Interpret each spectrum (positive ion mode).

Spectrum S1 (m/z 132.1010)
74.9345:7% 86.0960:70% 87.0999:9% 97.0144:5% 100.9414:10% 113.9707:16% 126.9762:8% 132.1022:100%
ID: C6H14NO2+; most likely C6H13NO2 as [M+H]+. No structure assigned. Likely class: Carboxylic acids and derivatives. (p = 0.95). It comes off at 9.3 min.
Annotated peaks: 86.0960 C5H12N+ (loss of CH2O2) | 132.1022 precursor
Structure candidates for C6H13NO2 [M+H]+, most likely first: Leucine, CC(C)CC(N)C(=O)O, p=0.26 | Isoleucine, CCC(C)C(N)C(=O)O, p=0.03 | something else, p=0.71

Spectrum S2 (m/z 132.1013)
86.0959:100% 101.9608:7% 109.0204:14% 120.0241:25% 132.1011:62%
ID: C6H14NO2+; most likely C6H13NO2 as [M+H]+. No structure assigned. Likely class: Carboxylic acids and derivatives. (p = 0.96). It comes off at 9.3 min.
Annotated peaks: 86.0959 C5H12N+ (loss of CH2O2) | 132.1011 precursor
Structure candidates for C6H13NO2 [M+H]+, most likely first: Isoleucine, CCC(C)C(N)C(=O)O, p=0.26 | Leucine, CC(C)CC(N)C(=O)O, p=0.04 | something else, p=0.70

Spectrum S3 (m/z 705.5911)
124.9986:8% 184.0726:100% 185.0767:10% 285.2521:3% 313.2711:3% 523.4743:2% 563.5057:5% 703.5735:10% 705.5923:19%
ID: sphingomyelin; SM 34:0;O2; C39H81N2O6P; [M+H]+. It comes off at 10.2 min.
Annotated peaks: 184.0726 C5H15NO4P+ | 705.5923 precursor

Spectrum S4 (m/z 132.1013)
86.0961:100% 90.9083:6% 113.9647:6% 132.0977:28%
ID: C6H14NO2+; most likely C6H13NO2 as [M+H]+. No structure assigned. (p = 0.91). It comes off at 6.1 min.
Annotated peaks: 86.0961 C5H12N+ (loss of CH2O2)
Structure candidates for C6H13NO2 [M+H]+, most likely first: Isoleucine, CCC(C)C(N)C(=O)O, p=0.26 | Leucine, CC(C)CC(N)C(=O)O, p=0.05 | something else, p=0.69

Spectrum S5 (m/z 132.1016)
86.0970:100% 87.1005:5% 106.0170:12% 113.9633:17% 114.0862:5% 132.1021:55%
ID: C6H14NO2+; most likely C6H13NO2 as [M+H]+. No structure assigned. Likely class: Carboxylic acids and derivatives. (p = 0.99). It comes off at 7.1 min.
Annotated peaks: 86.0970 C5H12N+ (loss of CH2O2) | 132.1021 precursor
Structure candidates for C6H13NO2 [M+H]+, most likely first: Leucine, CC(C)CC(N)C(=O)O, p=0.33 | Isoleucine, CCC(C)C(N)C(=O)O, p=0.07 | something else, p=0.60

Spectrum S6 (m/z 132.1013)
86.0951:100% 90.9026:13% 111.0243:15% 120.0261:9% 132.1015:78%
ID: C6H14NO2+; most likely C6H13NO2 as [M+H]+. No structure assigned. Likely class: Carboxylic acids and derivatives. (p = 0.97). It comes off at 8.2 min.
Annotated peaks: 86.0951 C5H12N+ (loss of CH2O2) | 132.1015 precursor
Structure candidates for C6H13NO2 [M+H]+, most likely first: Isoleucine, CCC(C)C(N)C(=O)O, p=0.26 | Leucine, CC(C)CC(N)C(=O)O, p=0.05 | something else, p=0.69

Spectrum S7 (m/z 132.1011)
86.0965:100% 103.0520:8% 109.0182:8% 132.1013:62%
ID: C6H14NO2+; most likely C6H13NO2 as [M+H]+. No structure assigned. Likely class: Carboxylic acids and derivatives. (p = 0.95). It comes off at 8.7 min.
Annotated peaks: 86.0965 C5H12N+ (loss of CH2O2) | 132.1013 precursor
Structure candidates for C6H13NO2 [M+H]+, most likely first: Isoleucine, CCC(C)C(N)C(=O)O, p=0.26 | Leucine, CC(C)CC(N)C(=O)O, p=0.04 | something else, p=0.70

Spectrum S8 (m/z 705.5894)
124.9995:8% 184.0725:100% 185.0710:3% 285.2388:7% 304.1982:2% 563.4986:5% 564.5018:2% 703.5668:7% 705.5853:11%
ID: Fragments are those of a sphingomyelin. Mass fits SM 34:0;O2, C39H81N2O6P, as [M+H]+. It comes off at 10.1 min.
Annotated peaks: 124.9995 C2H6O4P+ | 184.0725 C5H15NO4P+ | 705.5853 precursor

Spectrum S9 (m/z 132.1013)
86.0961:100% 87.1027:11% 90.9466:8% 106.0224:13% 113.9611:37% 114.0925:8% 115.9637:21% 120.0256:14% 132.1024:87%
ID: C6H14NO2+; most likely C6H13NO2 as [M+H]+. No structure assigned. Likely class: Carboxylic acids and derivatives. (p = 0.93). It comes off at 7.6 min.
Annotated peaks: 86.0961 C5H12N+ (loss of CH2O2) | 132.1024 precursor
Structure candidates for C6H13NO2 [M+H]+, most likely first: Leucine, CC(C)CC(N)C(=O)O, p=0.49 | Isoleucine, CCC(C)C(N)C(=O)O, p=0.07 | something else, p=0.44

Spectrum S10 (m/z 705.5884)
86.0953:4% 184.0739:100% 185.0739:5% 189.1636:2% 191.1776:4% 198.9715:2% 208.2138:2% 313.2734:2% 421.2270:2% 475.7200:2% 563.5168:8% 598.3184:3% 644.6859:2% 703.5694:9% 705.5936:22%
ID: Lipid: SM 34:0;O2 (C39H81N2O6P, [M+H]+). It comes off at 10.1 min.

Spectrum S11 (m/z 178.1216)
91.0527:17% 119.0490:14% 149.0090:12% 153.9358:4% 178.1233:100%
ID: The ion is C11H16NO+. (p = 0.95). It comes off at 5.3 min.
Annotated peaks: 91.0527 C7H7+ (loss of C4H9NO) | 119.0490 C8H7O+ (loss of C3H9N) | 178.1233 precursor

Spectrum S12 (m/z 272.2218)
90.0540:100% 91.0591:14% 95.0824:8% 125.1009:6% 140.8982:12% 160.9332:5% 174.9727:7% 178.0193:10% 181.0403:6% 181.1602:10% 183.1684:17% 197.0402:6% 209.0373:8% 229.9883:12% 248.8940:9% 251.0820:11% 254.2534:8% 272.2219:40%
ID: The ion is C15H30NO3+. Likely class: Carboxylic acids and derivatives. (p = 1.00). It comes off at 7.3 min.
Annotated peaks: 90.0540 C3H8NO2+ (loss of C12H22O) | 272.2219 precursor
Structure candidates for C15H29NO3 [M+H]+, most likely first: 2-(dodecanoylamino)propanoic acid, CCCCCCCCCCCC(=O)NC(C)C(=O)O, p=0.11 | N-Dodecanoyl-N-methylglycine, CCCCCCCCCCCC(=O)N(C)CC(=O)O, p=0.07 | something else, p=0.82

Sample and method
Acquired on: maXis
Run type: blank
Study: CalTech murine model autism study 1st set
